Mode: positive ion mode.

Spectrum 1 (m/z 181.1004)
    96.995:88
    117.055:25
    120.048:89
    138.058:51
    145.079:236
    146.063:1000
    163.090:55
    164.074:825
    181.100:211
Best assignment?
Assigned ions: 164.074 C6H14NO2S+, 146.063 C6H12NOS+, 145.079 C6H13N2S+. Likely formula C6H16N2O2S ([M+H]+, ion C6H17N2O2S+). Retention 0.6 min.

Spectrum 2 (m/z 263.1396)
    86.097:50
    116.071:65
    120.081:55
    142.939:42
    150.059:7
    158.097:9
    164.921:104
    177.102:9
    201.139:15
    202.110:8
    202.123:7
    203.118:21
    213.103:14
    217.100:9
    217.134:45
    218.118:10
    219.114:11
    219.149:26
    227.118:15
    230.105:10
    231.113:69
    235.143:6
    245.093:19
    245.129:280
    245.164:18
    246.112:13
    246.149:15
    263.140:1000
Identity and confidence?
Fragments: 245.129 C14H17N2O2+, 231.113 C13H15N2O2+, 120.081 C8H10N+, 116.071 C5H10NO2+. Composition C14H19N2O3+; not identified further. Retention 0.7 min.

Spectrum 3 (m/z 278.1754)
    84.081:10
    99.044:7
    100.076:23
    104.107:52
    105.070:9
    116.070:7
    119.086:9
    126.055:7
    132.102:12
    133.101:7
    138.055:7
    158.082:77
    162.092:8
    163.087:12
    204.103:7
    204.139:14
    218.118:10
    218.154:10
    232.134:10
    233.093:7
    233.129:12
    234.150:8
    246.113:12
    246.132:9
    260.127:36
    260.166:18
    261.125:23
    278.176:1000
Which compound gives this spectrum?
Fragments: 204.139 C13H18NO+, 158.082 C7H12NO3+, 104.107 C5H14NO+, 100.076 C5H10NO+. Composition C16H24NO3+; not identified further. Retention 0.7 min.
Ranked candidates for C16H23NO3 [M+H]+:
  CC1=CC2CC(=O)C3(O)CCCN4CCC(O)C2C43C1 (4%)
  Grandisine C, CC1CC(O)CC2=C1C(=O)C1C(CCN3CCCC13)O2 (4%)
  CC1CC2CC(=O)C3(O)CC4CN5CCCC23C5(C1)O4 (3%)
  CCCCC12C3CC4C5C(C)C(=O)OC5(O3)C1CCN42 (3%)
  none of these (86%)

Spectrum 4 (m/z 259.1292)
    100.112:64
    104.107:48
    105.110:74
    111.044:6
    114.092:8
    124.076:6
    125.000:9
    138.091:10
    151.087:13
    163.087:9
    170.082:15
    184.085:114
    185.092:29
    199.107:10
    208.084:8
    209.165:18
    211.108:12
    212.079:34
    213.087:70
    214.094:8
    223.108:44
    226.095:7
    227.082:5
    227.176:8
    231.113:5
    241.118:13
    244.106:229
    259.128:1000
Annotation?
Assigned ions: 213.087 C9H13N2O4+, 104.107 C5H14NO+, 100.112 C6H14N+. Likely formula C11H18N2O5 ([M+H]+, ion C11H19N2O5+). Retention 0.7 min.
Ranked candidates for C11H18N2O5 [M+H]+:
  COC1=C(NC=C(O)CO)CC(O)(CO)CC1=N (in silico) (7%)
  aplysiapalythine C, CN=C1CC(O)(CO)CC(NCC(=O)O)=C1OC (4%)
  none of these (89%)

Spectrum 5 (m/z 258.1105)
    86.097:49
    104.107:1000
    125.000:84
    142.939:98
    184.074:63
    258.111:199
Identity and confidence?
Peaks explained: 184.074 C5H15NO4P+, 125.000 C2H6O4P+, 104.107 C5H14NO+, 86.097 C5H12N+. Composition C8H21NO6P+; not identified further. Retention 0.7 min.

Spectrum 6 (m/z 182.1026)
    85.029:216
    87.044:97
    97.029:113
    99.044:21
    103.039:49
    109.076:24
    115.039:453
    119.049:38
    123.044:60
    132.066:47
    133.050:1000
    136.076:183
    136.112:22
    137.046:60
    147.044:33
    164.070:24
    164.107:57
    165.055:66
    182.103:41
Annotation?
Fragment formulas: 133.050 C5H9O4+, 115.039 C5H7O3+, 103.039 C4H7O3+, 97.029 C5H5O2+, 87.044 C4H7O2+, 85.029 C4H5O2+. Likely formula C6H12O5 ([M+NH4]+, ion C6H16NO5+). Likely class: Organooxygen compounds. Retention 0.9 min.
Ranked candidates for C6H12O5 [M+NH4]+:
  Methyl alpha-arabinofuranoside, COC1OC(CO)C(O)C1O (23%)
  COC1OCC(O)C(O)C1O (21%)
  2-(hydroxymethyl)-2-methoxyoxolane-3,4-diol, COC1(CO)OCC(O)C1O (3%)
  4-(hydroxymethyl)-2-methoxyoxolane-3,4-diol, COC1OCC(O)(CO)C1O (in silico) (3%)
  none of these (50%)

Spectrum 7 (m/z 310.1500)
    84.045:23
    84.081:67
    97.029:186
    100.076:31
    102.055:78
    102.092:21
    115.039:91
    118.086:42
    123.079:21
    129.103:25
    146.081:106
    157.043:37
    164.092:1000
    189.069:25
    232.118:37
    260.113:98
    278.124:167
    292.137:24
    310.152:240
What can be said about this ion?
Fragment formulas: 278.124 C11H20NO7+, 164.092 C6H14NO4+, 97.029 C5H5O2+. Composition C12H24NO8+; not identified further. Retention 0.9 min.

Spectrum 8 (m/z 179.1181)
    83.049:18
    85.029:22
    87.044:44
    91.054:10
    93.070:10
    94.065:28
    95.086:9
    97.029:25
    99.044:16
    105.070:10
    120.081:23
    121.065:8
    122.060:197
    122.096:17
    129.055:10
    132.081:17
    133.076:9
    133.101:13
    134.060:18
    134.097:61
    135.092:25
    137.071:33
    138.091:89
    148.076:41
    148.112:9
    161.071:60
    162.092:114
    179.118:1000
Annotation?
Fragments: 162.092 C10H12NO+, 122.060 C7H8NO+. Composition C10H15N2O+; not identified further. Retention 0.9 min.

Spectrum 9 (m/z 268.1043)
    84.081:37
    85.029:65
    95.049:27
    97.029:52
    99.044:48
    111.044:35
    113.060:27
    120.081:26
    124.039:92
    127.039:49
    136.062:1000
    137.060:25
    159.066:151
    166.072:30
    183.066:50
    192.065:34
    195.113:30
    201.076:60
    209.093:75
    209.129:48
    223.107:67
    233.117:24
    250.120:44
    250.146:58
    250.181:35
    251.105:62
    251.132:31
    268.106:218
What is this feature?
Fragment formulas: 136.062 C5H6N5+, 124.039 C6H6NO2+. Tentative composition C10H14N5O4+. Retention 0.9 min.
Ranked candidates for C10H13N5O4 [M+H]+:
  Adenosine, Nc1ncnc2c1ncn2C1OC(CO)C(O)C1O (24%)
  2-(hydroxymethyl)-5-(2-imino-1H-purin-9-yl)oxolane-3,4-diol, N=c1nc2c(c[nH]1)ncn2C1OC(CO)C(O)C1O (13%)
  2-(6-aminopurin-9-yl)oxane-3,4,5-triol, Nc1ncnc2c1ncn2C1OCC(O)C(O)C1O (4%)
  none of these (59%)

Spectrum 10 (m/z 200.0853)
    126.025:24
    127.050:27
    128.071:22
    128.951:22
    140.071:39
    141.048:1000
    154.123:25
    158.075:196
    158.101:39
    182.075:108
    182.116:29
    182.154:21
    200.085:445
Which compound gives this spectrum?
Main product ions: 158.075 C6H12N3S+, 141.048 C6H9N2S+. Likely formula C8H13N3OS ([M+H]+, ion C8H14N3OS+). Retention 1.0 min.
Ranked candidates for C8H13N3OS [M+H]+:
  N-[2-(2-methylsulfanyl-1H-imidazol-5-yl)ethyl]acetamide, CSc1ncc(CCNC(C)=O)[nH]1 (10%)
  none of these (90%)

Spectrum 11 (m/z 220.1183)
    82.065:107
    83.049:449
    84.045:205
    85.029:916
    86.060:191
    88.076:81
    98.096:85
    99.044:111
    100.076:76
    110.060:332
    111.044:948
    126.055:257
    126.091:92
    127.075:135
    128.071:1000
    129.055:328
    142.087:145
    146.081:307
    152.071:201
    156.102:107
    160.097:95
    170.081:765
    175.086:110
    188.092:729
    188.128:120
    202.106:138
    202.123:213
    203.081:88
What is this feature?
Assigned ions: 170.081 C8H12NO3+, 128.071 C6H10NO2+, 111.044 C6H7O2+, 85.029 C4H5O2+. Likely formula C9H17NO5 ([M+H]+, ion C9H18NO5+). Likely class: Organooxygen compounds. Retention 1.0 min.

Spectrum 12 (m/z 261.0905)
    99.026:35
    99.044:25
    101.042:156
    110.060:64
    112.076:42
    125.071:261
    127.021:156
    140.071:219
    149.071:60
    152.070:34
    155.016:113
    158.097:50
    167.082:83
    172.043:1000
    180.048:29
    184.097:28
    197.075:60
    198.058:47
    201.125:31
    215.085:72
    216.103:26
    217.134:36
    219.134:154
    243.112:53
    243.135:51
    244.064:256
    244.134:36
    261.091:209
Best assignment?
Fragment formulas: 244.064 C10H14NO4S+, 172.043 C7H10NO2S+, 125.071 C6H9N2O+. Likely formula C10H16N2O4S ([M+H]+, ion C10H17N2O4S+). Retention 1.0 min.

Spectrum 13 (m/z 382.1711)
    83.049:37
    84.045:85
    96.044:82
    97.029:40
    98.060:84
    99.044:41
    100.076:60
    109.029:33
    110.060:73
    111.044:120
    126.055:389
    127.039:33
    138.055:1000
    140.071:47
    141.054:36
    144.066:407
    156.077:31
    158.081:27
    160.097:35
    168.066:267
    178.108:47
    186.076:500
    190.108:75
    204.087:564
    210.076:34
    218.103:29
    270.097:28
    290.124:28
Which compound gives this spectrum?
Peaks explained: 204.087 C8H14NO5+, 186.076 C8H12NO4+, 144.066 C6H10NO3+, 138.055 C7H8NO2+. Likely formula C15H27NO10 ([M+H]+, ion C15H28NO10+). Retention 1.0 min.

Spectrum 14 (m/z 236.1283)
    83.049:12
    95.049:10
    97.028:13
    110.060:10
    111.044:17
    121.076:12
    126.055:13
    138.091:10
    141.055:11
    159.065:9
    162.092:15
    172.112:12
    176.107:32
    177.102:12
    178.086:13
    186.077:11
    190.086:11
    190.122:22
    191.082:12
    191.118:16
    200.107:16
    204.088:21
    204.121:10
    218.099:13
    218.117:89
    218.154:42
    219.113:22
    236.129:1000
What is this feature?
Assigned ions: 218.117 C13H16NO2+, 176.107 C11H14NO+. Composition C13H18NO3+; not identified further. Retention 1.1 min.

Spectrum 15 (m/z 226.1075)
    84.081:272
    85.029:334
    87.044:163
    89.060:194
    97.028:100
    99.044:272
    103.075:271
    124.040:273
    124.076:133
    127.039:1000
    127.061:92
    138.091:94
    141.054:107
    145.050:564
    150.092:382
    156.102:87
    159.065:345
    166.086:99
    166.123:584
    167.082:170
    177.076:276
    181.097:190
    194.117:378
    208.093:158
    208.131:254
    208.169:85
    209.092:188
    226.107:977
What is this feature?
Fragment formulas: 159.065 C7H11O4+, 150.092 C9H12NO+, 145.050 C6H9O4+, 127.039 C6H7O3+, 124.040 C6H6NO2+, 85.029 C4H5O2+. Formula only (level 4): C11H15NO4, [M+H]+. Retention 1.1 min.

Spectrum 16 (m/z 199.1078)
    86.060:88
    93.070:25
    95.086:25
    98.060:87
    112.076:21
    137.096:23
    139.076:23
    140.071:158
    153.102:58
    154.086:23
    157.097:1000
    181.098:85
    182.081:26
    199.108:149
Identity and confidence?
Peaks explained: 157.097 C7H13N2O2+, 140.071 C7H10NO2+. Composition C9H15N2O3+; not identified further. Retention 1.1 min.

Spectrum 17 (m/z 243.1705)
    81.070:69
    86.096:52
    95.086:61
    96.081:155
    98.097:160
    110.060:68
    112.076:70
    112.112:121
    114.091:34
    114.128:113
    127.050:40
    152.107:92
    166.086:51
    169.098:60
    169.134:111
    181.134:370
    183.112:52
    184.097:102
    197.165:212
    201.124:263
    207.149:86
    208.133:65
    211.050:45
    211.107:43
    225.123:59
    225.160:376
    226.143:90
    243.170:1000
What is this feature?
Peaks explained: 225.160 C12H21N2O2+, 201.124 C9H17N2O3+, 197.165 C11H21N2O+, 181.134 C10H17N2O+, 98.097 C6H12N+, 96.081 C6H10N+. Composition C12H23N2O3+; not identified further. Retention 1.1 min.

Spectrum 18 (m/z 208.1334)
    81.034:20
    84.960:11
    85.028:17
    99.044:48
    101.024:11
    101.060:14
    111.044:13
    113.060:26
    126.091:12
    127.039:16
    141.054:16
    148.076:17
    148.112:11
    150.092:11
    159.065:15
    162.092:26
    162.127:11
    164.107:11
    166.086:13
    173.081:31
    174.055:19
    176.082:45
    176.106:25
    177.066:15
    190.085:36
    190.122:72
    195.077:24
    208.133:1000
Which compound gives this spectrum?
Main product ions: 190.122 C12H16NO+, 99.044 C5H7O2+. Composition C12H18NO2+; not identified further. Retention 1.1 min.

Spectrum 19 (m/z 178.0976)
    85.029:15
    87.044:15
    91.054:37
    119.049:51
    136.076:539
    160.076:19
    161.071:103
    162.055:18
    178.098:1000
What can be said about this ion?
Composition C9H12N3O+; not identified further. Retention 1.2 min.

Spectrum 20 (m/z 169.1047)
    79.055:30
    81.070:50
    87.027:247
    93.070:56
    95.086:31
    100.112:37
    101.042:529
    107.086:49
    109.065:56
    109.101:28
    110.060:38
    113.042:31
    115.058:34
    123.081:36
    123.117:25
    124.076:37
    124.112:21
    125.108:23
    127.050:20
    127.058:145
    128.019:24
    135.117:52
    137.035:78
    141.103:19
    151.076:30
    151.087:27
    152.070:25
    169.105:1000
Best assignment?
Main product ions: 127.058 C7H11S+, 101.042 C5H9S+, 93.070 C7H9+, 87.027 C4H7S+. Composition C10H17S+; not identified further. Retention 1.2 min.

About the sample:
Source given for the study: Ocean Environmental Samples
MS platform: Q Exactive
Run details: method: Q Exactive
Title: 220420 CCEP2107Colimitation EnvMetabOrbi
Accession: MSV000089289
